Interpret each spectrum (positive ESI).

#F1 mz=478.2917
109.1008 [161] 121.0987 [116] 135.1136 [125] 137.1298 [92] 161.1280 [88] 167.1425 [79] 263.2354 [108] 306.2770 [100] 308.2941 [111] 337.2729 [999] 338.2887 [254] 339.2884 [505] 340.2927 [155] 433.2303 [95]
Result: Fragments are those of a lysophosphatidylethanolamine. Mass fits LPE 18:2, C23H44NO7P, as [M+H]+. Eluted at 6.3 min.
Peaks:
  433.2303 = C21H38O7P+ loss of C2H7N
  339.2884 = C21H39O3+
  337.2729 = C21H37O3+
  308.2941 = C20H38NO+
  306.2770 = C20H36NO+
  263.2354 = C18H31O+
  167.1425 = C11H19O+
  109.1008 = C8H13+

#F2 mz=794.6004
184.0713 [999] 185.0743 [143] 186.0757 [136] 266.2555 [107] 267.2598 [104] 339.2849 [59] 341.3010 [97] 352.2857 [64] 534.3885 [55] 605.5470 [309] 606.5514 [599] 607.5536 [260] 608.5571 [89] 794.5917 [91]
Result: [M+H]+ of PC O-38:5, C46H84NO7P (rule-based lipid annotation). Eluted at 7.4 min.
Peaks:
  605.5470 = C39H73O4+
  534.3885 = C28H57NO6P+
  352.2857 = C21H38NO3+

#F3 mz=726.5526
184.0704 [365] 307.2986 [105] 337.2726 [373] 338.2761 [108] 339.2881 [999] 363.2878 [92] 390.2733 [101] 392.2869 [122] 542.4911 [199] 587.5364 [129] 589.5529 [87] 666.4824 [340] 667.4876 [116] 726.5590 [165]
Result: No annotation. Eluted at 8.9 min.

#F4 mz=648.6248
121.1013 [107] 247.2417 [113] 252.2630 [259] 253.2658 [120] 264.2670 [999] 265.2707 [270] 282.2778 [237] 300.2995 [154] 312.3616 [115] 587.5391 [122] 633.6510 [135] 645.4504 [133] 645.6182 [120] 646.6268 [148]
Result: Cer 18:1;O2/24:1, C42H81NO3, [M+H]+; ceramide by its class-specific fragments. Double-bond positions are not determined. Eluted at 9.5 min.
Peaks:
  312.3616 = C21H46N+
  282.2778 = C18H36NO+
  264.2670 = C18H34N+
  247.2417 = C18H31+
  121.1013 = C9H13+

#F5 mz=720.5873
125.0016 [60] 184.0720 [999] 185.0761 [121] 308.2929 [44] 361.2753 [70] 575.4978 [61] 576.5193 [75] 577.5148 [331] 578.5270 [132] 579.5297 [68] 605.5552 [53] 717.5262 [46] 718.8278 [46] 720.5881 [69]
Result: ether phosphatidylcholine; PC O-32:0; C40H82NO7P; [M+H]+. Eluted at 10.2 min.
Peaks:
  720.5881 = C40H83NO7P+ precursor
  579.5297 = C37H71O4+
  578.5270 = C33H73NO4P+
  577.5148 = C37H69O4+
  575.4978 = C37H67O4+
  308.2929 = C20H38NO+

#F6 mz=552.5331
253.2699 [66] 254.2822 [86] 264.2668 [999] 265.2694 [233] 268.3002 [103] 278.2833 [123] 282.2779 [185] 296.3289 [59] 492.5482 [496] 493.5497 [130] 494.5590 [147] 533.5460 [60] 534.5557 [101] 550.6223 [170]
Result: Level 3: Cer 18:1;O2/17:0 | C35H69NO3 | [M+H]+. Double-bond positions are not determined. Eluted at 11.8 min.
Peaks:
  296.3289 = C20H42N+
  282.2779 = C18H36NO+
  278.2833 = C19H36N+
  268.3002 = C18H38N+
  264.2668 = C18H34N+
  254.2822 = C17H36N+

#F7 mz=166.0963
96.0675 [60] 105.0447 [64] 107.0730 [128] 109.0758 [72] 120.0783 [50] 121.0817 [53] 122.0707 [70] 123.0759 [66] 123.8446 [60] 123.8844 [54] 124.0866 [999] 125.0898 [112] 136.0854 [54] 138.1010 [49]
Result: C8H12N3O+; most likely C8H11N3O as [M+H]+. No structure assigned. Eluted at 12.2 min.
Peaks:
  138.1010 = C7H12N3+ loss of CO
  136.0854 = C7H10N3+ loss of CH2O
  124.0866 = C6H10N3+ loss of C2H2O
  122.0707 = C6H8N3+ loss of C2H4O
  109.0758 = C6H9N2+ loss of C2H3NO
  107.0730 = C7H9N+•
  105.0447 = C6H5N2+ loss of C2H7NO
Possible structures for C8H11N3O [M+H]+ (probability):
  N-(4,6-dimethylpyrimidin-2-yl)acetamide, CC(=O)Nc1nc(C)cc(C)n1, p=0.18
  not listed, p=0.82

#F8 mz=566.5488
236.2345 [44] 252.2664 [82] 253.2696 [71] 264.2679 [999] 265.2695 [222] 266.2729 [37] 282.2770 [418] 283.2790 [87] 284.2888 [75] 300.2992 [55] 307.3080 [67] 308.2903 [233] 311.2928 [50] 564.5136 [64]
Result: [M+H]+ of Cer 18:1;O2/18:0, C36H71NO3 (rule-based lipid annotation). Double-bond positions are not determined. Eluted at 12.3 min.
Peaks:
  311.2928 = C20H39O2+
  282.2770 = C18H36NO+
  264.2679 = C18H34N+
  252.2664 = C17H34N+

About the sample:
Sample origin: Homo sapiens
Acquired on: maXis
Study design: Sputum from cystic fibrosis patients was cultured at different pH values (5 to 8.5) to see how pH changes the sputum metabolome. Each patient sample is compared across the pH series, with uncultured sputum and a control series (Con) also included.
Sample metadata: treatment: culture in medium at set pH; dose: pH 7; clinical group: cystic fibrosis; material: cystic fibrosis sputum
Project: WinCF pH Experiment Dec 2015
Repository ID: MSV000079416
